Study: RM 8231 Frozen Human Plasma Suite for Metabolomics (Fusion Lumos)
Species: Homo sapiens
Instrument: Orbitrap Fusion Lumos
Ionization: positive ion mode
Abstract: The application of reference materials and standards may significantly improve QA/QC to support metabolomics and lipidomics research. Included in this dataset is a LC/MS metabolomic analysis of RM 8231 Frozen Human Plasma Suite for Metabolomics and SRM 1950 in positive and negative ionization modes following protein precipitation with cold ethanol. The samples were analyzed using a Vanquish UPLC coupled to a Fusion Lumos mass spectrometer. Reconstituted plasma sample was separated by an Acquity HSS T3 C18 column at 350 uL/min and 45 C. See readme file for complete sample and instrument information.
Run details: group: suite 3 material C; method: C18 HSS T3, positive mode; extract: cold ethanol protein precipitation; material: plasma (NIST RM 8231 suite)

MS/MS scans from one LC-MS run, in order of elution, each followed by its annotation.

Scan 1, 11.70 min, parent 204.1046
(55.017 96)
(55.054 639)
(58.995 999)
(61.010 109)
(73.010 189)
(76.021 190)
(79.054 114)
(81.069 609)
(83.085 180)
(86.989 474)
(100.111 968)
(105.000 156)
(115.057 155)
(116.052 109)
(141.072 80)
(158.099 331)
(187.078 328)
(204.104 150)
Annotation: The ion is C9H18NO2S+. Likely class: Carboxylic acids and derivatives. Estimated probability 1.00.

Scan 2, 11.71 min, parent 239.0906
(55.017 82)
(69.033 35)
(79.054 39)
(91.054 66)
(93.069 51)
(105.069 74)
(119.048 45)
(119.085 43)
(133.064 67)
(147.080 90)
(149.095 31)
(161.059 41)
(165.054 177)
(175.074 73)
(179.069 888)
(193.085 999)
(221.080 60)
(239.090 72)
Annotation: C12H15O5+; most likely C12H14O5 as [M+H]+. No structure assigned. Estimated probability 0.80.
Structure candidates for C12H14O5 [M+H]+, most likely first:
3-carboxy-4-methyl-5-propylene-2-furanpropanoic acid, CC=Cc1oc(CCC(=O)O)c(C(=O)O)c1C 0.40
3,4-dimethyl-5-carboxyethyl-2-furanacrylic acid, Cc1c(C=CC(=O)O)oc(CCC(=O)O)c1C 0.05
something else 0.55

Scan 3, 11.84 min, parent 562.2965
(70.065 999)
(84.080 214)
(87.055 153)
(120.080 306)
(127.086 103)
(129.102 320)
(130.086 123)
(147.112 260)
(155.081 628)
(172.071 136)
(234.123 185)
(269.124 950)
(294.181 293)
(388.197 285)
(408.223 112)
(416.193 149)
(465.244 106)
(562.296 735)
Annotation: C26H40N7O7+; most likely C26H39N7O7 as [M+H]+. No structure assigned. Likely class: Polypeptides. Estimated probability 1.00.
Structure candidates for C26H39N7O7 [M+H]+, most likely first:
NCCCCC(NC(=O)C(Cc1ccccc1)NC(=O)C(CC(N)=O)NC(=O)CNC(=O)C1CCCN1)C(=O)O (in silico) 0.22
something else 0.78

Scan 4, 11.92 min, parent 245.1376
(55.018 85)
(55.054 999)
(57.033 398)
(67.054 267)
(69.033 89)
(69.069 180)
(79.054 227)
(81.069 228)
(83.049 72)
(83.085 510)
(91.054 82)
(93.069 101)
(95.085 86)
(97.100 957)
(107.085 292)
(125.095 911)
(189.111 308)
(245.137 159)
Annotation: The ion is C12H21O5+. Estimated probability 1.00.

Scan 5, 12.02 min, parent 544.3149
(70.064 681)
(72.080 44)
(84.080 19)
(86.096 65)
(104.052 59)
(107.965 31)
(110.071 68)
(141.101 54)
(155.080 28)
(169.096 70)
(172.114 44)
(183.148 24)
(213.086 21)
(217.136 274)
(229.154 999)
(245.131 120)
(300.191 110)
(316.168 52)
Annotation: C25H46N5O6S+; most likely C25H45N5O6S as [M+H]+. No structure assigned. Likely class: Polypeptides. Estimated probability 0.99.

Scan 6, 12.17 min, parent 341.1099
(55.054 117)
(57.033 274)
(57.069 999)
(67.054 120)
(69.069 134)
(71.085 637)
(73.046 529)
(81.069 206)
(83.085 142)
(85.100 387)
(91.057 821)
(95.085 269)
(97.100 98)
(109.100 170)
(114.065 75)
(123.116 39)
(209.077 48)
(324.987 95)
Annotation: The ion is C16H18N2NaO5+. Another ion of the same compound would help confirm this. Estimated probability 0.97.

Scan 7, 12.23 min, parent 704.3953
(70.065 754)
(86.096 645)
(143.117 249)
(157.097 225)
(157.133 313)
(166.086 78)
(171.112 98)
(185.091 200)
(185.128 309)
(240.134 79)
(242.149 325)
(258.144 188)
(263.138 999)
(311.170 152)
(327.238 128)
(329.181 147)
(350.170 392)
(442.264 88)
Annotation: C34H54N7O9+; most likely C34H53N7O9 as [M+H]+. No structure assigned. Likely class: Polypeptides. Estimated probability 0.99.

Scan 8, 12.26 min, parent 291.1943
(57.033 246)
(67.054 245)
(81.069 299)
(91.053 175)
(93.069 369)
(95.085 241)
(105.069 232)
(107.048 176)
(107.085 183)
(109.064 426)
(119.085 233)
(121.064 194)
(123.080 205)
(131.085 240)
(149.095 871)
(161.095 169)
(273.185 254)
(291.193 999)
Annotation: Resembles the [M+H-H2O]+ spectrum of FA 18:3;O2 (m/z 293.2111); the precursor differs by -H2. Ion formula C18H27O3+. The scaffold is a hypothesis.

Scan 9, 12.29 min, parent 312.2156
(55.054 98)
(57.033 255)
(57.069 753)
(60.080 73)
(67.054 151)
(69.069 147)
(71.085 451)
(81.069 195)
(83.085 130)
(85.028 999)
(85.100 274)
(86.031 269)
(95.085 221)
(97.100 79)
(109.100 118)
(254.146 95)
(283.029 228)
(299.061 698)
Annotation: The ion is C17H30NO4+. Estimated probability 0.96.

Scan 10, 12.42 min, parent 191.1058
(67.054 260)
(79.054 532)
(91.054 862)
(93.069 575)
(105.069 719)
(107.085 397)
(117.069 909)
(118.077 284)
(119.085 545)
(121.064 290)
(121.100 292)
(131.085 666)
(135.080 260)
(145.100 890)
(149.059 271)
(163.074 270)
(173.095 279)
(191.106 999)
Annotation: Level 3: C12H14O2 | [M+H]+ | CCC=Cc1oc(O)c2c1CCC=C2 or isomer

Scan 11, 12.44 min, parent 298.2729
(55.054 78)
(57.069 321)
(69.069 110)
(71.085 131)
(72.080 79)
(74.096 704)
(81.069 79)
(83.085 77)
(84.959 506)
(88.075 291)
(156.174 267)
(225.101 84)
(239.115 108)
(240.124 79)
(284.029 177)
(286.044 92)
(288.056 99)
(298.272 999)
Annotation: The ion is C18H36NO2+. Estimated probability 0.99.

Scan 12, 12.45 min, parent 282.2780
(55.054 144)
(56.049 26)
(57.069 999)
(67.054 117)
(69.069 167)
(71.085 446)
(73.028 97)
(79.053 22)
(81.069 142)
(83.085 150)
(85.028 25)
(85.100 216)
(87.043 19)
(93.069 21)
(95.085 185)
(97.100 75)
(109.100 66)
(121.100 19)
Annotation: The ion is C18H36NO+. Estimated probability 1.00.

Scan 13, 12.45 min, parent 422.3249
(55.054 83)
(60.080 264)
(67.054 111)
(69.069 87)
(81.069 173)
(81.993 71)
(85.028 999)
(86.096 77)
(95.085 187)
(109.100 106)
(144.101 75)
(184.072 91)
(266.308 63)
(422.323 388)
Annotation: The ion is C25H44NO4+. Likely class: Fatty Acyls. Estimated probability 1.00.

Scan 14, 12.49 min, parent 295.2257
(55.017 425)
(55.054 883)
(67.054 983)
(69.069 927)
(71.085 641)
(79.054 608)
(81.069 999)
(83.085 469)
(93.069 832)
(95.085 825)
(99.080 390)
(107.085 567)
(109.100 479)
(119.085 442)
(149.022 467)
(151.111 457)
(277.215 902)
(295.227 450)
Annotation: The ion is C18H31O3+. Estimated probability 1.00.

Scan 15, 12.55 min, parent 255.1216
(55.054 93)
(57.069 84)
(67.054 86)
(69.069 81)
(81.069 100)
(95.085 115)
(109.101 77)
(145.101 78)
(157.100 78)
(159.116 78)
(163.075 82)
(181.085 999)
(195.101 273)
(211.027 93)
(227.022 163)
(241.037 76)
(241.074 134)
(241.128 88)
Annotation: The ion is C13H19O5+. Estimated probability 0.96.

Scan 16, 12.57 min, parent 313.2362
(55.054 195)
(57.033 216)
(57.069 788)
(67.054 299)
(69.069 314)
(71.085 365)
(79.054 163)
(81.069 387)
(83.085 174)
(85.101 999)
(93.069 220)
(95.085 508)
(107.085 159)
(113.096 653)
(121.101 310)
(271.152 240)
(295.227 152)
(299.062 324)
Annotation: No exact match. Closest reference: FA 18:1;O2 ([M+H-H2O]+ 297.2424), shifted by +15.9949 (+O). Ion formula C18H33O4+. Treat the relationship as a lead only.

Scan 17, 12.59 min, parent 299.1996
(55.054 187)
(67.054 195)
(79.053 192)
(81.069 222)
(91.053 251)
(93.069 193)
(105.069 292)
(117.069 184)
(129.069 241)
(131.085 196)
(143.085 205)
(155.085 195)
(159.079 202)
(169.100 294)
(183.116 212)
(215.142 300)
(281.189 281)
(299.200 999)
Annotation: The ion is C20H27O2+. Estimated probability 1.00.

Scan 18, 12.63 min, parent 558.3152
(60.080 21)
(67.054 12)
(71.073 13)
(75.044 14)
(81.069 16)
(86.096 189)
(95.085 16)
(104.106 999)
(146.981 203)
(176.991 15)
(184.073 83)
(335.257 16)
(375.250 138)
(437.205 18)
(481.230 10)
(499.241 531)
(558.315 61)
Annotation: C26H50NNaO8P+; most likely C26H50NO8P as [M+Na]+. No structure assigned. Likely class: Glycerophospholipids. Estimated probability 0.98.

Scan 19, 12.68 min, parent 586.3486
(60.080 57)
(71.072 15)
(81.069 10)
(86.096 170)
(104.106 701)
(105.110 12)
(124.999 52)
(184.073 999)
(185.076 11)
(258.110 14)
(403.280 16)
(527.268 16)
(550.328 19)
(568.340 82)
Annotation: [M+H]+ of PC 22:4, C30H52NO8P. Estimated probability 0.96.

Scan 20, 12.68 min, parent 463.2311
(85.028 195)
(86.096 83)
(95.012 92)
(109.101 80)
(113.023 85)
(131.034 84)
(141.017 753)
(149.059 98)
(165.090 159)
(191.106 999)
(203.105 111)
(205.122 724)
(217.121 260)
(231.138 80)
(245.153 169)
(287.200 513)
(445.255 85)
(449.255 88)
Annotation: The ion is C25H35O8+. Estimated probability 0.98.

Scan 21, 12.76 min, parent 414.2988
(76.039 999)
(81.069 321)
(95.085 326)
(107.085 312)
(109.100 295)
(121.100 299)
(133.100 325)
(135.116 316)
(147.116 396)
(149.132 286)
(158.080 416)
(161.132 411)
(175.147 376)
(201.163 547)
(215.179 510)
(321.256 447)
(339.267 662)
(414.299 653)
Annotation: The ion is C26H40NO3+. Likely class: Steroids and steroid derivatives. Estimated probability 1.00.

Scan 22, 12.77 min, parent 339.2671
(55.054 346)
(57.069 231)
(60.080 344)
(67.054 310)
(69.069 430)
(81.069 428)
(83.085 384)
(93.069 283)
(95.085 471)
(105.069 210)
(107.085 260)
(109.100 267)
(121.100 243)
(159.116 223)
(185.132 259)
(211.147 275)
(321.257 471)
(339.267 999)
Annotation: The ion is C24H35O+. Estimated probability 0.98. May be an in-source fragment of 21.

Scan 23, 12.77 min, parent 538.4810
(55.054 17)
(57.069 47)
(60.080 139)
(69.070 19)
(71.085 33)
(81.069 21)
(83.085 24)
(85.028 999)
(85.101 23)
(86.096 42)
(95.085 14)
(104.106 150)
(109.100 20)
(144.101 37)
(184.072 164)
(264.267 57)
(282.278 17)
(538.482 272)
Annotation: The ion is C33H64NO4+. Likely class: Fatty Acyls. Estimated probability 0.98.

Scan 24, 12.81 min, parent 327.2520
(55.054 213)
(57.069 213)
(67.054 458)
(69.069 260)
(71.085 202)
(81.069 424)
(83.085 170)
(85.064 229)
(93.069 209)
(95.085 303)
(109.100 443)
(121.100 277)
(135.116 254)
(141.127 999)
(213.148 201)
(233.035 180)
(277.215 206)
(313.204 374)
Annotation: The ion is C19H35O4+. Estimated probability 1.00.

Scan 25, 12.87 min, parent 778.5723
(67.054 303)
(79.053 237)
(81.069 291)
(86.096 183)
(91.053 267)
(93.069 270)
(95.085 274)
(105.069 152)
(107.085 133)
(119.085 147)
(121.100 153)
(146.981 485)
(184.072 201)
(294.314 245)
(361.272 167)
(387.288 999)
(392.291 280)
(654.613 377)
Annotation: The ion is C45H81NO7P+. Likely class: Glycerophospholipids. Estimated probability 1.00.

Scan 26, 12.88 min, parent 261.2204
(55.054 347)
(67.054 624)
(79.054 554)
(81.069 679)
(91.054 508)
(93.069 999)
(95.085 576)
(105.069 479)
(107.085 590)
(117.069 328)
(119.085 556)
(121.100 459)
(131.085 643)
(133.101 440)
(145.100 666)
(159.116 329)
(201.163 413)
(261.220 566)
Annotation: The ion is C18H29O+. Estimated probability 1.00.

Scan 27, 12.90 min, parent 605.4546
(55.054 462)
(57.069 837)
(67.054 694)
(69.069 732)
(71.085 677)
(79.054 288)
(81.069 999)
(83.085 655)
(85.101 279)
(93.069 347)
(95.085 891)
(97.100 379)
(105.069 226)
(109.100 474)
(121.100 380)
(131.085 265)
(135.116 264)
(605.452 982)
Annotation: Formula C40H60O4 ([M+H]+), rings plus double bonds: 11. No structure assigned.

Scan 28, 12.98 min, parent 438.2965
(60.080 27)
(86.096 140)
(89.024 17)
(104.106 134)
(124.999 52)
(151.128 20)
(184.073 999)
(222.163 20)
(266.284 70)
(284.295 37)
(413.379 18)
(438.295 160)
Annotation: C21H45NO6P+; most likely C21H44NO6P as [M+H]+. No structure assigned. Likely class: Glycerophospholipids. Estimated probability 0.95.

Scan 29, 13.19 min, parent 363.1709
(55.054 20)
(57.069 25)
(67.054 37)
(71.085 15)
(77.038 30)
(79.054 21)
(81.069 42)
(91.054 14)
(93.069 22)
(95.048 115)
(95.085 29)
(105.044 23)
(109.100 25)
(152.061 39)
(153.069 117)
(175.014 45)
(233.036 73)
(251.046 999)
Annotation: [M+H]+ of 2-Ethylhexyl diphenyl phosphate (C20H27O4P); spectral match. c1ccccc1OP(=O)(OCC(CC)CCCC)Oc1ccccc1 Stereochemistry is not determined. (Organic phosphoric acids and derivatives)
